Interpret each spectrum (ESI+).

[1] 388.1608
{85.0283 [388] [C4H5O2+]; 87.0081 [266] [C3H3O3+]; 97.0295 [251]; 105.0697 [280] [C8H9+]; 109.0283 [356] [C6H5O2+]; 127.0395 [999] [C6H7O3+]; 145.0497 [482] [C6H9O4+]; 159.0283 [579] [C6H7O5+]; 231.0498 [244] [C9H11O7+]; 341.0922 [299]}
Result: Likely formula C17H22O9 ([M+NH4]+, ion C17H26NO9+). Estimated probability 0.96. RT = 4.0 min.
Chance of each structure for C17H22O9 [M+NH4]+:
  O=C(O)CC(=O)OCC1OC(OCCc2ccccc2)C(O)C(O)C1O (in silico) 0.15
  none of these 0.85

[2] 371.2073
{107.0848 [138] [C8H11+]; 109.0647 [139] [C7H9O+]; 109.1006 [97] [C8H13+]; 131.0862 [148] [C10H11+]; 133.1006 [999] [C10H13+]; 135.0810 [190] [C9H11O+]; 145.1007 [104] [C11H13+]; 149.1341 [159]; 173.1322 [618] [C13H17+]; 191.1433 [514] [C13H19O+]}
Result: Likely formula C19H30O7 ([M+H]+, ion C19H31O7+). Estimated probability 0.85. RT = 3.3 min

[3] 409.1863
{132.0804 [23]; 144.0803 [56] [C10H10N+]; 146.0596 [252] [C9H8NO+]; 147.0627 [36]; 159.0927 [47]; 170.0598 [26]; 188.0704 [999] [C11H10NO2+]; 189.0731 [103]; 205.0974 [198] [C11H13N2O2+]; 206.0984 [18]}
Result: Composition C22H25N4O4+; not identified further. Estimated probability 0.99. RT = 0.9 min.
Chance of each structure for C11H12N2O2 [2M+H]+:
  Tryptophan, NC(Cc1c[nH]c2ccccc12)C(=O)O 0.30
  none of these 0.70

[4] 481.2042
{133.1007 [64] [C10H13+]; 175.1468 [53]; 203.0508 [44]; 245.0645 [102]; 287.0393 [40] [C11H11O9+]; 289.0528 [999] [C9H14NaO9+]; 290.0540 [105]; 317.0644 [190]; 479.2870 [117]; 481.2046 [168] [precursor]}
Result: Likely formula C22H34O10 ([M+Na]+, ion C22H34NaO10+). Estimated probability 0.94. RT = 4.2 min

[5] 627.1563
{303.0499 [999] [C15H11O7+]; 304.0533 [170]; 305.0551 [25]; 465.1030 [107] [C21H21O12+]; 466.1061 [28]}
Result: Composition C27H31O17+; not identified further. Estimated probability 0.99. RT = 3.5 min.
Chance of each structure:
  Delphinidin 3,5-diglucoside, OCC1OC(Oc2cc3c(OC4OC(CO)C(O)C(O)C4O)cc(O)cc3[o+]c2-c2cc(O)c(O)c(O)c2)C(O)C(O)C1O as [M]+ 0.18
  q-Gal-glu, O=c1c(OC2OC(CO)C(O)C(O)C2O)c(-c2ccc(O)c(O)c2)oc2cc(OC3OC(CO)C(O)C(O)C3O)cc(O)c12 as [M+H]+ 0.08
  none of these 0.74

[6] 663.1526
{317.0655 [249] [C16H13O7+]; 339.0481 [93] [C16H12NaO7+]; 391.0344 [110]; 409.0443 [220]; 501.1004 [881] [C22H22NaO12+]; 502.1051 [253]; 517.0662 [137]; 535.0731 [149] [C23H19O15+]; 622.0275 [95]; 663.1537 [999] [precursor]}
Result: [M+Na]+ of C28H32O17: Isorhamnetin-3,7-di-O-glucoside, COc1cc(-c2oc3cc(OC4OC(CO)C(O)C(O)C4O)cc(O)c3c(=O)c2OC2OC(CO)C(O)C(O)C2O)ccc1O, or an isomer much like it. Class: Flavonoids. Estimated probability 0.90. RT = 3.6 min.
Chance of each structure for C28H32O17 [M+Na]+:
  Isorhamnetin-3,7-di-O-glucoside, COc1cc(-c2oc3cc(OC4OC(CO)C(O)C(O)C4O)cc(O)c3c(=O)c2OC2OC(CO)C(O)C(O)C2O)ccc1O 0.10
  COc1ccc(-c2cc(=O)c3c(O)c(OC4OC(CO)C(O)C(O)C4O)c(O)c(OC4OC(CO)C(O)C(O)C4O)c3o2)cc1 0.05
  COc1cc(-c2oc3cc(O)cc(O)c3c(=O)c2OC2OC(CO)C(O)C(O)C2O)ccc1OC1OC(CO)C(O)C(O)C1O 0.04
  none of these 0.81

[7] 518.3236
{86.0978 [52]; 104.1070 [192] [C5H14NO+]; 124.9993 [73] [C2H6O4P+]; 184.0731 [999] [C5H15NO4P+]; 185.0761 [70]; 258.1093 [17]; 335.2629 [10]; 500.3128 [35]; 501.3185 [17]; 518.3251 [191] [precursor]}
Result: [M+H]+ of LPC 18:3, C26H48NO7P (rule-based lipid annotation). RT = 6.5 min

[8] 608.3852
{87.0444 [83] [C4H7O2+]; 89.0601 [439] [C4H9O2+]; 133.0861 [999] [C6H13O3+]; 134.0903 [70]; 177.1118 [594] [C8H17O4+]; 216.1119 [77]; 221.1405 [96]; 287.0546 [88]; 591.3571 [288]; 608.3821 [135] [precursor]}
Result: Formula C26H54O14, ion [M+NH4]+. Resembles HO-PEG13-OH (OCCOCCOCCOCCOCCOCCOCCOCCOCCOCCOCCOCCOCCO) but not peak for peak; possibly an isomer. RT = 3.9 min

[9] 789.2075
{303.0497 [999] [C15H11O7+]; 304.0541 [177]; 305.0591 [28]; 465.1031 [571] [C21H21O12+]; 466.1083 [163]; 467.1159 [47] [C21H23O12+]; 627.0486 [24]; 627.1577 [194] [C27H31O17+]; 628.1598 [39]; 629.1638 [29]}
Result: Composition C33H41O22+; not identified further. Estimated probability 0.99. RT = 2.8 min

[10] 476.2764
{93.0687 [50]; 95.0853 [89] [C7H11+]; 107.0859 [76] [C8H11+]; 121.1023 [106]; 123.1158 [49] [C9H15+]; 145.1004 [51] [C11H13+]; 304.2581 [63]; 335.2573 [999] [C21H35O3+]; 336.2618 [370]; 337.2649 [51]}
Result: lysophosphatidylethanolamine; LPE 18:3; C23H42NO7P; [M+H]+. RT = 6.4 min

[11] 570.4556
{89.0605 [412] [C4H9O2+]; 133.0860 [999] [C6H13O3+]; 134.0868 [90]; 177.1104 [509]; 221.1365 [68]; 265.1661 [55]; 327.2040 [115]; 337.1000 [49]; 371.2272 [711] [C16H35O9+]; 372.2266 [81]}
Result: Likely formula C29H60O9 ([M+NH4]+, ion C29H64NO9+). Estimated probability 0.94. RT = 8.1 min.
Chance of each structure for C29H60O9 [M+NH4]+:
  CCCCCCCCCCCC(C)OCCOCCOCCOCCOCCOCCOCCOCCO 0.26
  CCCCCCCCCCCCCOCCOCCOCCOCCOCCOCCOCCOCCO 0.14
  CCCCCCCCCCC(CC)OCCOCCOCCOCCOCCOCCOCCOCCO (in silico) 0.04
  CCCCCCC(CCCCCC)OCCOCCOCCOCCOCCOCCOCCOCCO (in silico) 0.03
  none of these 0.53

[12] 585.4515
{109.1013 [136] [C8H13+]; 121.1003 [131] [C9H13+]; 135.1165 [165] [C10H15+]; 149.1334 [128] [C11H17+]; 261.2216 [152] [C18H29O+]; 307.2264 [227] [C19H31O3+]; 335.2586 [260] [C21H35O3+]; 567.4380 [161] [C37H59O4+ loss of H2O]; 583.3934 [225]; 585.4515 [999] [precursor]}
Result: Best ion formula, uncertain: C37H61O5+. RT = 9.2 min

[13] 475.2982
{251.0005 [46]; 251.0464 [920] [C12H12O4P+]; 252.0500 [104]; 269.0605 [52]; 307.1087 [944] [C16H20O4P+]; 308.1134 [207]; 363.1730 [999] [C20H28O4P+]; 364.1781 [219]; 365.1763 [66]; 419.2354 [188] [C24H36O4P+ loss of C4H8]}
Result: Likely formula C28H43O4P ([M+H]+, ion C28H44O4P+). Class: Organic phosphoric acids and derivatives. Estimated probability 0.90. RT = 8.4 min.
Chance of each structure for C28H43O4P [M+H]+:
  bis(2,4-ditert-butylphenyl) hydrogen phosphate, CC(C)(C)c1ccc(OP(=O)(O)Oc2ccc(C(C)(C)C)cc2C(C)(C)C)c(C(C)(C)C)c1 0.30
  bis(2,6-ditert-butylphenyl) hydrogen phosphate, CC(C)(C)c1cccc(C(C)(C)C)c1OP(=O)(O)Oc1c(C(C)(C)C)cccc1C(C)(C)C 0.07
  CC(C)(C)CC(C)(C)c1ccc(OP(=O)(O)Oc2ccc(C(C)(C)CC(C)(C)C)cc2)cc1 0.04
  bis(3,5-ditert-butylphenyl) hydrogen phosphate, CC(C)(C)c1cc(OP(=O)(O)Oc2cc(C(C)(C)C)cc(C(C)(C)C)c2)cc(C(C)(C)C)c1 0.03
  none of these 0.56

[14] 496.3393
{86.0968 [48] [C5H12N+]; 104.1069 [220] [C5H14NO+]; 124.9988 [60]; 184.0730 [999] [C5H15NO4P+]; 185.0762 [80]; 258.1094 [31]; 313.2744 [58] [C19H37O3+]; 478.3328 [43]; 479.3406 [17]; 496.3387 [178] [precursor]}
Result: Fragments are those of a lysophosphatidylcholine. Mass fits LPC 16:0, C24H50NO7P, as [M+H]+. RT = 7.0 min

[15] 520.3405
{86.0957 [46] [C5H12N+]; 104.1070 [236] [C5H14NO+]; 125.0012 [65]; 184.0732 [999] [C5H15NO4P+]; 185.0761 [70]; 258.1095 [23]; 337.2715 [48]; 502.3300 [77] [C26H49NO6P+ loss of H2O]; 503.3384 [26]; 520.3389 [263] [precursor]}
Result: Fragments are those of a lysophosphatidylcholine. Mass fits LPC 18:2, C26H50NO7P, as [M+H]+. RT = 6.8 min

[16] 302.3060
{88.0772 [52]; 106.0859 [32]; 284.2962 [121] [C18H38NO+ loss of H2O]; 302.3060 [999] [precursor]}
Result: Composition C18H40NO2+; not identified further. Estimated probability 1.00. RT = 6.4 min

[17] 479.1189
{133.0870 [15]; 274.0457 [11]; 285.0389 [16]; 302.0421 [65]; 303.0480 [11]; 316.9887 [16]; 317.0657 [999] [C16H13O7+]; 318.0692 [200]; 319.0708 [26]}
Result: Composition C22H23O12+; not identified further. Class: Flavonoids. Estimated probability 1.00. RT = 3.6 min

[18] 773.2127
{85.0284 [19]; 287.0549 [999] [C15H11O6+]; 288.0592 [188]; 289.0584 [25]; 449.1086 [759] [C21H21O11+]; 450.1108 [158]; 451.1104 [38]; 611.1591 [183] [C27H31O16+]; 612.1684 [61]; 613.1703 [30]}
Result: Composition C33H41O21+; not identified further. Estimated probability 1.00. RT = 2.9 min

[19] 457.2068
{107.0856 [103] [C8H11+]; 121.1020 [118] [C9H13+]; 133.1013 [999] [C10H13+]; 134.1043 [125]; 135.0799 [135] [C9H11O+]; 137.0962 [887] [C9H13O+]; 149.1322 [235] [C11H17+]; 191.1434 [415] [C13H19O+]; 377.0208 [114]; 395.0284 [146]}
Result: Likely formula C22H32O10 ([M+H]+, ion C22H33O10+). Estimated probability 0.94. RT = 4.2 min.
Chance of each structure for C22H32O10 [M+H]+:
  CC1=CC(=O)CC(C)(C)C1C=CC(C)OC1OC(COC(=O)CC(=O)O)C(O)C(O)C1O (in silico) 0.21
  none of these 0.79

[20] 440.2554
{252.1046 [38]; 253.0857 [28] [C16H13O3+]; 310.1452 [41] [C19H20NO3+]; 351.1720 [77] [C21H23N2O3+ loss of C4H11NO]; 352.1515 [41]; 369.1898 [19]; 422.2440 [73] [C25H32N3O3+ loss of H2O]; 423.2269 [143] [C25H31N2O4+ loss of NH3]; 424.2343 [23] [C25H32N2O4+•]; 440.2540 [999] [precursor]}
Result: Likely formula C25H33N3O4 ([M+H]+, ion C25H34N3O4+). Estimated probability 0.91. RT = 3.6 min.
Chance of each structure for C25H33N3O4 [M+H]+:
  O=C1CCC2(C=CC(=O)NCCCCNCCCNC(=O)C=Cc3ccc(O)c2c3)CC1 0.12
  O=C1CCC23C=CC(=O)NCCCCNCCCNC(=O)CCc4ccc(c2c4)OC3C1 (in silico) 0.11
  O=C1C=Cc2ccc3c(c2)C2(C=CC(=O)NCCCNCCCCN1)CCC(O)CC2O3 (in silico) 0.03
  none of these 0.74

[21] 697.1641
{85.0312 [26]; 109.0292 [47] [C6H5O2+]; 127.0386 [48] [C6H7O3+]; 145.0497 [38]; 159.0293 [41] [C6H7O5+]; 287.0544 [999] [C15H11O6+]; 288.0589 [184]; 329.0620 [27]; 449.1086 [304] [C21H21O11+]; 450.1120 [71]}
Result: Likely formula C30H32O19 ([M+H]+, ion C30H33O19+). Estimated probability 0.96. RT = 3.7 min.
Chance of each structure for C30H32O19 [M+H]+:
  O=C(O)CC(=O)OCC1OC(OCC2OC(Oc3c(-c4ccc(O)cc4)oc4cc(O)cc(O)c4c3=O)C(O)C(O)C2O)C(O)C(O)C1O (in silico) 0.09
  O=C(O)CC(=O)OCC1OC(Oc2c(-c3ccc(OC4OC(CO)C(O)C(O)C4O)cc3)oc3cc(O)cc(O)c3c2=O)C(O)C(O)C1O (in silico) 0.04
  Kaempferol 3-(6''-malonylglucoside)-7-glucoside, O=C(O)CC(=O)OCC1OC(Oc2c(-c3ccc(O)cc3)oc3cc(OC4OC(CO)C(O)C(O)C4O)cc(O)c3c2=O)C(O)C(O)C1O 0.04
  none of these 0.83

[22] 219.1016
{115.0538 [482] [C9H7+]; 128.0615 [328] [C10H8+•]; 129.0689 [456] [C10H9+ loss of C3H6O3]; 131.0852 [319] [C10H11+ loss of C3H4O3]; 141.0692 [534] [C11H9+ loss of C2H6O3]; 145.0654 [499] [C10H9O+ loss of C3H6O2]; 157.0650 [425] [C11H9O+ loss of C2H6O2]; 158.0727 [538] [C11H10O+•]; 174.0675 [999] [C11H10O2+•]; 189.0902 [439] [C12H13O2+ loss of CH2O]}
Result: Composition C13H15O3+; not identified further. Estimated probability 1.00. RT = 3.9 min

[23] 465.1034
{129.1035 [36]; 303.0500 [999] [C15H11O7+]; 304.0530 [265]; 463.2137 [119]}
Result: Composition C21H21O12+; not identified further. Estimated probability 1.00. RT = 3.6 min

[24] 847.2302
{147.0440 [18]; 175.0391 [91] [C10H7O3+]; 207.0650 [999] [C11H11O4+]; 208.0687 [123]; 317.0658 [137] [C16H13O7+]; 318.0689 [25]; 351.1078 [80] [C17H19O8+]; 352.1115 [16]; 369.1181 [102] [C17H21O9+]; 370.1223 [19]}
Result: Composition C39H43O21+; not identified further. Estimated probability 0.99. RT = 4.2 min

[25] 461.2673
{81.0684 [63]; 95.0859 [157] [C7H11+]; 98.9840 [76] [H4O4P+]; 109.1034 [69]; 127.0156 [266] [C2H8O4P+]; 135.1174 [166] [C10H15+]; 149.1308 [69]; 261.2241 [67]; 335.2582 [999] [C21H35O3+]; 336.2624 [145]}
Result: Likely formula C23H41O7P ([M+H]+, ion C23H42O7P+). Estimated probability 0.98. RT = 7.1 min.
Chance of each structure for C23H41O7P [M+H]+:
  CCC=CCC=CCC=CCCCCCCCC(=O)OCC(O)COP(=O)(O)OCC 0.44
  CCC=CCC=CCC=CCCCCCCCC(=O)OC(CO)COP(=O)(O)OCC (in silico) 0.04
  none of these 0.52

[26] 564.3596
{87.0444 [115] [C4H7O2+]; 89.0606 [587] [C4H9O2+ (piece *CCOCCO)]; 133.0857 [999] [C6H13O3+ (piece *CCOCCOCCO)]; 134.0879 [62]; 137.0562 [72]; 175.0970 [82] [C8H15O4+]; 177.1112 [497] [C8H17O4+ (piece *CCOCCOCCOCCO)]; 221.1402 [118] [C13H19NO2+•]; 547.3324 [367] [C24H51O13+ loss of NH3]; 548.3401 [79]}
Result: C24H50O13, seen as [M+NH4]+; assigned to dodecaethylene glycol, OCCOCCOCCOCCOCCOCCOCCOCCOCCOCCOCCOCCO. Estimated probability 0.95. RT = 3.8 min.
Chance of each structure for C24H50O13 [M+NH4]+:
  dodecaethylene glycol, OCCOCCOCCOCCOCCOCCOCCOCCOCCOCCOCCOCCO 0.95
  none of these 0.05

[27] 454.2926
{98.9833 [24]; 109.1016 [22]; 155.0101 [37]; 173.0238 [20]; 282.2801 [170] [C18H36NO+]; 283.2853 [47]; 313.2735 [999] [C19H37O3+]; 314.2767 [189]; 315.2778 [39]; 393.2345 [20]}
Result: Lipid: LPE 16:0 (C21H44NO7P, [M+H]+). RT = 7.0 min

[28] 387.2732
{133.0993 [21]; 161.0984 [29]; 172.0426 [26]; 178.1206 [145] [C9H17NNaO+]; 190.0501 [52]; 196.1322 [21]; 205.1305 [999] [C10H18N2NaO+]; 206.1350 [108]; 218.0782 [102] [C8H11N4NaO2+•]; 223.1421 [21]}
Result: Composition C20H36N4NaO2+; not identified further. Estimated probability 0.98. RT = 4.2 min

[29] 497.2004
{151.0396 [144] [C8H7O3+]; 289.0552 [144] [C11H13O9+]; 411.2024 [209] [C21H31O8+ loss of CH3NaO3]; 412.2058 [104]; 435.1931 [60]; 453.2117 [725] [C21H34NaO9+ loss of CO2]; 453.3539 [69]; 454.2136 [345]; 495.1927 [61]; 497.2006 [999] [precursor]}
Result: Likely formula C22H34O11 ([M+Na]+, ion C22H34NaO11+). Estimated probability 0.93. RT = 3.8 min

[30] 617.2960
{355.1648 [999] [C20H23N2O4+]; 356.1689 [219]; 393.9722 [89]; 431.1830 [78]; 455.9872 [98]; 475.9918 [87]; 477.9886 [119]; 495.2401 [79]; 540.0051 [330]; 558.0214 [149]}
Result: Likely formula C34H40N4O7 ([M+H]+, ion C34H41N4O7+). Estimated probability 0.93. RT = 4.6 min

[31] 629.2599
{190.0493 [211] [C10H8NO3+]; 287.1379 [544] [C16H19N2O3+]; 299.1399 [957] [C17H19N2O3+]; 390.1792 [257]; 420.1927 [254] [C24H26N3O4+]; 432.1926 [999] [C25H26N3O4+]; 433.1943 [323]; 458.1734 [440]; 459.1744 [257] [C23H27N2O8+]; 611.2517 [356] [C34H35N4O7+ loss of H2O]}
Result: Likely formula C34H36N4O8 ([M+H]+, ion C34H37N4O8+). Estimated probability 0.99. RT = 5.2 min.
Chance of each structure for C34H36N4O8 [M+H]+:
  C=CC1=C(C)C(=Cc2[nH]c(C3c4[nH]c(Cc5[nH]c(C=O)c(C)c5CCO)c(C)c4C(=O)C3C(=O)O)c(CCC(=O)O)c2C)NC1=O (in silico) 0.20
  none of these 0.80

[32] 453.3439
{114.0913 [331] [C6H12NO+]; 209.1638 [395] [C12H21N2O+]; 226.1906 [189] [C12H24N3O+]; 227.1758 [176] [C12H23N2O2+]; 228.1578 [194]; 322.2500 [473]; 339.2783 [116] [C23H35N2+]; 435.3334 [747] [C24H43N4O3+ loss of H2O]; 436.3360 [219]; 453.3436 [999] [precursor]}
Result: Composition C24H45N4O4+; not identified further. Estimated probability 0.98. RT = 3.7 min

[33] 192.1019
{106.0650 [54] [C7H8N+ loss of C4H6O2]; 107.0544 [30]; 107.0727 [113] [C7H9N+•]; 108.0808 [168] [C7H10N+ loss of C4H4O2]; 134.0596 [247] [C8H8NO+ loss of C3H6O]; 149.0832 [266] [C9H11NO+•]; 150.0911 [471] [C9H12NO+ loss of C2H2O]; 174.0910 [32] [C11H12NO+ loss of H2O]; 181.0736 [51]; 192.1023 [999] [precursor]}
Result: Composition C11H14NO2+; not identified further. Estimated probability 1.00. RT = 2.8 min

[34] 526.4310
{89.0603 [392]; 117.0928 [53]; 133.0857 [999]; 134.0880 [72]; 177.1135 [315]; 195.1215 [72]; 283.1777 [137]; 327.2020 [604] [C14H31O8+]; 328.1994 [129]; 523.5986 [124]}
Result: Likely formula C27H56O8 ([M+NH4]+, ion C27H60NO8+). Class: Organooxygen compounds. Estimated probability 0.96. RT = 8.1 min.
Chance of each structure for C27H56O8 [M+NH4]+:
  CCCCCCCCCCCCCOCCOCCOCCOCCOCCOCCOCCO 0.19
  CCCCCCCCCCCC(C)OCCOCCOCCOCCOCCOCCOCCO (in silico) 0.10
  none of these 0.71

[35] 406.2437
{107.0854 [242] [C8H11+]; 121.1008 [96] [C9H13+]; 131.0841 [99]; 133.1005 [999] [C10H13+]; 134.1049 [123]; 137.0937 [177]; 147.1180 [96]; 149.1316 [206] [C11H17+]; 173.1331 [304] [C13H17+]; 191.1419 [338]}
Result: Likely formula C19H32O8 ([M+NH4]+, ion C19H36NO8+). Class: Prenol lipids. Estimated probability 0.95. RT = 3.4 min

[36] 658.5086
{89.0622 [326]; 133.0857 [999] [C6H13O3+]; 134.0884 [84]; 177.1116 [640] [C8H17O4+]; 221.1340 [108]; 415.2538 [93] [C18H39O10+]; 459.2799 [606] [C20H43O11+]; 460.2866 [116]; 519.4048 [160]; 658.5025 [132] [precursor]}
Result: Likely formula C33H68O11 ([M+NH4]+, ion C33H72NO11+). Estimated probability 0.91. RT = 8.1 min.
Chance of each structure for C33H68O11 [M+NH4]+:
  CCCCCCCCCCCC(C)OCCOCCOCCOCCOCCOCCOCCOCCOCCOCCO 0.13
  C13-Alcohol-10-ethoxylate, CCCCCCCCCCCCCOCCOCCOCCOCCOCCOCCOCCOCCOCCOCCO 0.11
  none of these 0.76

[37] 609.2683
{484.3717 [52]; 531.2380 [120] [C32H35O7+ loss of C2H6O3]; 532.2432 [51]; 549.2509 [126] [C32H37O8+ loss of C2H4O2]; 550.2533 [111] [C32H38O8+•]; 559.2334 [164] [C33H35O8+ loss of CH6O2]; 560.2354 [78]; 591.2595 [364] [C34H39O9+ loss of H2O]; 592.2582 [122]; 609.2701 [999] [precursor]}
Result: C34H41O10+ fits the precursor and fragments; [M+H]+ of C34H40O10. Structure not assigned. RT = 8.7 min

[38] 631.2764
{166.0862 [641] [C9H12NO2+]; 299.1396 [923] [C17H19N2O3+]; 311.1408 [408] [C21H17N3+•]; 315.1342 [549] [C17H19N2O4+]; 337.1180 [813] [C19H17N2O4+]; 450.2045 [456]; 464.2191 [999] [C26H30N3O5+]; 490.1973 [645] [C27H28N3O6+]; 491.2004 [426]; 613.2650 [489] [C34H37N4O7+ loss of H2O]}
Result: Likely formula C34H38N4O8 ([M+H]+, ion C34H39N4O8+). Estimated probability 0.95. RT = 4.8 min.
Chance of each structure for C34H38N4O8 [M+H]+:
  Brassica napus non-fluorescent chlorophyll catabolite 3, C=CC1=C(C)C(Cc2[nH]c(C3c4[nH]c(Cc5[nH]c(C=O)c(C)c5CCO)c(C)c4C(=O)C3C(=O)O)c(CCC(=O)O)c2C)NC1=O 0.42
  none of these 0.58

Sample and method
Source given for the study: food metagenome
Acquired on: maXis
Study design: A test dataset of diverse food samples (plant, meat, dairy, fish, processed foods) analysed by untargeted LC-MS/MS for a food ontology and metabolomics workshop. Each run is a different food item; no experimental intervention is designed.
Preparation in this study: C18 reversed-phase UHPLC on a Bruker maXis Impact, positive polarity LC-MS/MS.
Material: baby arugula
Method: maXis Impact C18 RP-UHPLC positive mode
Setting: food
Study: GFOP CMI workshop test data
